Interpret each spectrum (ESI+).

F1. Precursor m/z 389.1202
99.044 4
123.044 3
149.023 17 C8H5O3+
149.096 4 C10H13O+
151.039 4
167.070 3
177.016 6 C7H6NaO4+
192.039 100
193.043 11
211.097 3
229.086 8 C14H13O3+
389.120 77 C18H22NaO8+ (precursor)
What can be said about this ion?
Likely formula C18H22O8 ([M+Na]+, ion C18H22NaO8+). Estimated probability 0.95. RT 138 s.

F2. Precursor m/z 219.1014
129.070 12 C10H9+
131.049 3
131.086 25 C10H11+
132.089 4
137.060 8 C8H9O2+
141.070 13 C11H9+
156.074 3
157.065 14 C11H9O+
158.072 5
159.080 35 C11H11O+
160.084 5
161.096 4 C11H13O+
169.064 10 C12H9O+
170.072 5
172.952 3
174.068 38
175.074 13 C11H11O2+
186.067 10
187.075 14 C12H11O2+
189.091 94 C12H13O2+
190.094 14
191.107 8 C12H15O2+
201.091 36 C13H13O2+
202.094 6
219.101 100 C13H15O3+ (precursor)
Identity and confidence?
The ion is C13H15O3+. Estimated probability 1.00. RT 135 s.

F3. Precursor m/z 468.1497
81.034 4
85.029 3
97.029 4 C5H5O2+
109.030 5
122.024 33 C6H4NO2+
125.061 6
127.040 4
137.061 5
140.034 14 C6H6NO3+
151.041 4
153.055 28 C8H9O3+
154.062 6
167.072 4
181.049 6 C9H9O4+
185.081 100 C9H13O4+
186.084 12
266.065 8 C12H12NO6+
284.076 9 C12H14NO7+
Annotation?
Likely formula C21H25NO11 ([M+H]+, ion C21H26NO11+). Likely class: Organooxygen compounds. Estimated probability 0.95. RT 137 s.

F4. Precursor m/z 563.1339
70.066 6
84.081 7
106.030 14
123.044 6 C7H7O2+
124.041 25
137.061 14 C8H9O2+
139.041 6
151.041 5
165.056 6 C9H9O3+
167.073 24
181.050 44 C9H9O4+
197.084 15
203.036 7
205.047 100 C9H10NaO4+
221.045 21 C11H9O5+
232.072 8
249.113 6 C14H17O4+
265.108 14 C14H17O5+
267.159 18 C15H23O4+
268.086 21
281.140 9 C15H21O5+
303.087 5 C16H15O6+
307.121 9
307.153 10
321.131 32
323.151 20 C17H23O6+
337.129 7 C17H21O7+
365.085 74
What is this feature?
Likely formula C24H28O14 ([M+Na]+, ion C24H28NaO14+). Likely class: Tannins. Estimated probability 0.94. RT 137 s.
Structure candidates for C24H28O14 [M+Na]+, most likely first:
- COc1cc(C(=O)OCC2OC(Oc3c(OC)cc(C(=O)O)cc3OC)C(O)C(O)C2O)cc(OC)c1O (0.45)
- COc1cc(C(=O)OCC2OC(OC(=O)c3cc(OC)c(O)c(OC)c3)C(O)C(O)C2O)cc(OC)c1O (0.23)
- other (0.32)

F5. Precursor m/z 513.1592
85.029 5 C4H5O2+
137.060 3
151.039 9 C8H7O3+
153.128 7 C10H17O+
155.071 4
167.034 4 C8H7O4+
167.070 6 C9H11O3+
181.049 100 C9H9O4+
182.053 12
199.060 6 C9H11O5+
297.137 3
325.091 4
447.346 3
451.158 8 C20H28NaO10+
513.158 25 C21H30NaO13+ (precursor)
Best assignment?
Likely formula C21H30O13 ([M+Na]+, ion C21H30NaO13+). Likely class: Saccharolipids. Another ion of the same compound would help confirm this. Estimated probability 0.91. RT 138 s.

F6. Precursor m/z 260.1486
81.070 4 C6H9+
95.085 6 C7H11+
99.044 17 C5H7O2+
101.060 10 C5H9O2+
119.086 14 C9H11+
123.080 21
125.060 4 C7H9O2+
129.055 10 C6H9O3+
137.096 7 C9H13O+
147.080 14 C10H11O+
149.096 16 C10H13O+
151.112 5 C10H15O+
155.106 5 C9H15O2+
161.096 17 C11H13O+
165.091 23 C10H13O2+
179.107 33 C11H15O2+
180.110 5
183.102 77 C10H15O3+
184.105 11
189.091 12 C12H13O2+
207.102 100 C12H15O3+
207.136 13
208.105 17
225.112 28 C12H17O4+
225.145 5
226.115 5
243.122 59 C12H19O5+
244.126 10
What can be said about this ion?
Likely formula C12H18O5 ([M+NH4]+, ion C12H22NO5+). Estimated probability 0.99. RT 139 s.

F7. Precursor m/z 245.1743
59.050 7 C3H7O+
71.049 15 C4H7O+
81.070 9 C6H9+
85.065 6 C5H9O+
93.070 8 C7H9+
95.085 25 C7H11+
99.044 12 C5H7O2+
99.080 9 C6H11O+
107.085 7 C8H11+
109.101 14 C8H13+
121.101 8
123.080 32
125.060 24 C7H9O2+
125.096 7
127.075 6 C7H11O2+
127.112 8 C8H15O+
133.101 12 C10H13+
135.080 6
147.117 6 C11H15+
151.112 16 C10H15O+
165.127 14 C11H17O+
175.112 7 C12H15O+
183.138 8 C11H19O2+
191.143 7 C13H19O+
193.122 51 C12H17O2+
209.153 21 C13H21O2+
211.133 100 C12H19O3+
212.136 8
Identity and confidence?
Likely formula C13H24O4 ([M+H]+, ion C13H25O4+). Estimated probability 0.91. RT 139 s.

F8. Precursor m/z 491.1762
85.028 39 C4H5O2+
97.028 9 C5H5O2+
99.044 9 C5H7O2+
103.039 49 C4H7O3+
109.028 12 C6H5O2+
127.039 53 C6H7O3+
145.050 40 C6H9O4+
153.055 26 C8H9O3+
154.062 5
163.060 9 C6H11O5+
167.070 7 C9H11O3+
169.050 7 C8H9O4+
181.050 10 C9H9O4+
185.081 100 C9H13O4+
186.084 11
209.081 14 C11H13O4+
211.076 10 C14H11O2+
221.080 5 C12H13O4+
227.091 10 C11H15O5+
237.091 14 C16H13O2+
251.090 14 C13H15O5+
253.086 11 C16H13O3+
275.090 17
277.121 15 C19H17O2+
293.101 13 C15H17O6+
295.132 22 C19H19O3+
313.141 5 C19H21O4+
447.347 7
Identity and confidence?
Likely formula C21H30O13 ([M+H]+, ion C21H31O13+). Likely class: Saccharolipids. Estimated probability 0.99. RT 138 s.
Structure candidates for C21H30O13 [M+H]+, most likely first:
- COc1cc(OC2OC(COC(=O)CC(C)(O)CC(=O)O)C(O)C(O)C2O)cc(OC)c1OC (in silico) (0.21)
- other (0.79)

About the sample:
Organism or sample type: Homo sapiens
Acquired on: Q Exactive
Preparation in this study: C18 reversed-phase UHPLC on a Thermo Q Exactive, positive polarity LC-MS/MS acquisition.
Material: feces
Method: C18 RP-UHPLC, positive mode, Q Exactive
Title: ONR HumanStudy
